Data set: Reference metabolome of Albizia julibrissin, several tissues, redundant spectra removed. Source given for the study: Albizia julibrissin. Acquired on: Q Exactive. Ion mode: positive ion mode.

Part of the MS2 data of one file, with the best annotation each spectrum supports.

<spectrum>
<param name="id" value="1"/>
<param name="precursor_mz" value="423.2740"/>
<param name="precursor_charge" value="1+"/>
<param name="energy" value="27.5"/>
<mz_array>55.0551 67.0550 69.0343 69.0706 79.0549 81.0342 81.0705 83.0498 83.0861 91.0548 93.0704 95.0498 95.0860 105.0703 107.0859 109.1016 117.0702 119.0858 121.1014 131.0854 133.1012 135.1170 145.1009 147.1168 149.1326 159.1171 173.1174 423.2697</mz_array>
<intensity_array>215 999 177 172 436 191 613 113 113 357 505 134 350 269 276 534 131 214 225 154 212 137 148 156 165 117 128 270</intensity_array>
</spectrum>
Assigned ions: 109.1016 C8H13+, 93.0704 C7H9+, 91.0548 C7H7+, 81.0705 C6H9+, 79.0549 C6H7+, 67.0550 C5H7+. The ion is C24H39O6+. Estimated probability 0.99.

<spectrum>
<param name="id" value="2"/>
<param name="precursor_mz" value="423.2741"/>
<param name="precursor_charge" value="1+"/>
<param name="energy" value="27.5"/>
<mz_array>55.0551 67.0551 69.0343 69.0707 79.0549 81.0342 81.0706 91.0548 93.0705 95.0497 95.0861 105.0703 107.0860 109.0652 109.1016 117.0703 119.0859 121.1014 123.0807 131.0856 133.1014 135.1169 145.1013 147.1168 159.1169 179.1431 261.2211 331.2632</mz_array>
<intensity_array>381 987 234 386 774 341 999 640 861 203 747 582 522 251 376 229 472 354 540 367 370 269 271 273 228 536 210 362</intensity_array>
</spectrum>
Fragment formulas: 93.0705 C7H9+, 81.0706 C6H9+, 67.0551 C5H7+. The ion is C24H39O6+. Estimated probability 0.99.

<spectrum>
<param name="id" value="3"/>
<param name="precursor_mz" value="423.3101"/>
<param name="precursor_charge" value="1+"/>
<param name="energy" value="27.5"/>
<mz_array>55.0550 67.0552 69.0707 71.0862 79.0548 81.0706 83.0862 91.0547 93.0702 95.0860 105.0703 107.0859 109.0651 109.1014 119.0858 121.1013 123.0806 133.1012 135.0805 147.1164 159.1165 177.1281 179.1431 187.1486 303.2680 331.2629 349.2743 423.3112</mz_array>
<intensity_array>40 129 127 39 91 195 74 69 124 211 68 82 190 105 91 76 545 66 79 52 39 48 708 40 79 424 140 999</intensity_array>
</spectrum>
Fragment formulas: 179.1431 C12H19O+, 123.0806 C8H11O+. Likely formula C25H42O5 ([M+H]+, ion C25H43O5+). Estimated probability 0.83.
Possible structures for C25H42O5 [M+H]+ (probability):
- CCCCCc1oc(C=CCCCCCCCCC(=O)OCC(O)CO)c(C)c1C (in silico) (16%)
- something else (84%)

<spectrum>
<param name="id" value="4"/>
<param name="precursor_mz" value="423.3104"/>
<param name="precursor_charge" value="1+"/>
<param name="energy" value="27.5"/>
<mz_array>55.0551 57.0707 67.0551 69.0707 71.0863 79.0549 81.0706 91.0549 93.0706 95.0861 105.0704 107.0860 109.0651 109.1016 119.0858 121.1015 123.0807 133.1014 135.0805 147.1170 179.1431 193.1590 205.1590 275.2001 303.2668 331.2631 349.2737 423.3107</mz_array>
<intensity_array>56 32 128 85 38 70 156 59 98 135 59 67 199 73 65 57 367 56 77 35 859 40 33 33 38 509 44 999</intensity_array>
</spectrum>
Likely formula C25H42O5 ([M+H]+, ion C25H43O5+). Estimated probability 0.83.
Possible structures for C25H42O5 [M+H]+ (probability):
- CCCCCc1oc(C=CCCCCCCCCC(=O)OCC(O)CO)c(C)c1C (in silico) (16%)
- something else (84%)

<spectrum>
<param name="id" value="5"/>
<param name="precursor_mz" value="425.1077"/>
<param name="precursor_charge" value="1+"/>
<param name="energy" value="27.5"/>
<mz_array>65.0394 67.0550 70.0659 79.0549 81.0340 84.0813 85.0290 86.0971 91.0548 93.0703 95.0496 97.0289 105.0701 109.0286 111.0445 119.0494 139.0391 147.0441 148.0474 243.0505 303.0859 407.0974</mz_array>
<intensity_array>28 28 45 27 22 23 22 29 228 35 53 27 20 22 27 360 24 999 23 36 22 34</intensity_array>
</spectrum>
Fragments: 147.0441 C9H7O2+, 119.0494 C8H7O+. The ion is C19H21O11+. Estimated probability 0.98.

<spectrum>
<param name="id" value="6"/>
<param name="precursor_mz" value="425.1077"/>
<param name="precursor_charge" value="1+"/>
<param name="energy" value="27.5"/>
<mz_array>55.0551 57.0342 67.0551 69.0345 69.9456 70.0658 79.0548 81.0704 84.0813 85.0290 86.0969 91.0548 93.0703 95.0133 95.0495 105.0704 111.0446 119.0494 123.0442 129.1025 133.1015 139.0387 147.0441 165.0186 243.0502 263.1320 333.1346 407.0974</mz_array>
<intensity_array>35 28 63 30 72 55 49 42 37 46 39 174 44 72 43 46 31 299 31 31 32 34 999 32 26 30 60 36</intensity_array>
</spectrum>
Fragments: 147.0441 C9H7O2+, 119.0494 C8H7O+, 95.0133 C5H3O2+, 91.0548 C7H7+. The ion is C19H21O11+. Estimated probability 0.98.

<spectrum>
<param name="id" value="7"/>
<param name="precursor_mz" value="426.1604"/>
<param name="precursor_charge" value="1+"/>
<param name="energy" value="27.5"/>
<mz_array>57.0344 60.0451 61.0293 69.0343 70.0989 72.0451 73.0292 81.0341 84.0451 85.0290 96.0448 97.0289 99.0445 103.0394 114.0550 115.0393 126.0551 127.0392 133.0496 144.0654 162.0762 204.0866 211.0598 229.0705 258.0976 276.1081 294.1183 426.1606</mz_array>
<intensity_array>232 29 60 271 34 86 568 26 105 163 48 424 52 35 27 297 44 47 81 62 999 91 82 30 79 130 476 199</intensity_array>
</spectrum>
Peaks explained: 294.1183 C11H20NO8+, 162.0762 C6H12NO4+, 97.0289 C5H5O2+, 73.0292 C3H5O2+. The ion is C16H28NO12+. Estimated probability 0.93.

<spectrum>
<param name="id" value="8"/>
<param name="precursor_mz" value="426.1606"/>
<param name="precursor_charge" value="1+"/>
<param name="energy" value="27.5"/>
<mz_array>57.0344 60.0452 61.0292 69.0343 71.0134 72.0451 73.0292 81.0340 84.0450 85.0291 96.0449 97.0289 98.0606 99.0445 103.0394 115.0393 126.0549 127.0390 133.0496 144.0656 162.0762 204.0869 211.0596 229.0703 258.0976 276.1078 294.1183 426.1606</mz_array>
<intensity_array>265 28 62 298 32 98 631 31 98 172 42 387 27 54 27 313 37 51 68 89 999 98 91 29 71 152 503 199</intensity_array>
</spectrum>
Fragment formulas: 294.1183 C11H20NO8+, 162.0762 C6H12NO4+, 115.0393 C5H7O3+, 97.0289 C5H5O2+, 73.0292 C3H5O2+, 69.0343 C4H5O+. The ion is C16H28NO12+. Estimated probability 0.93.
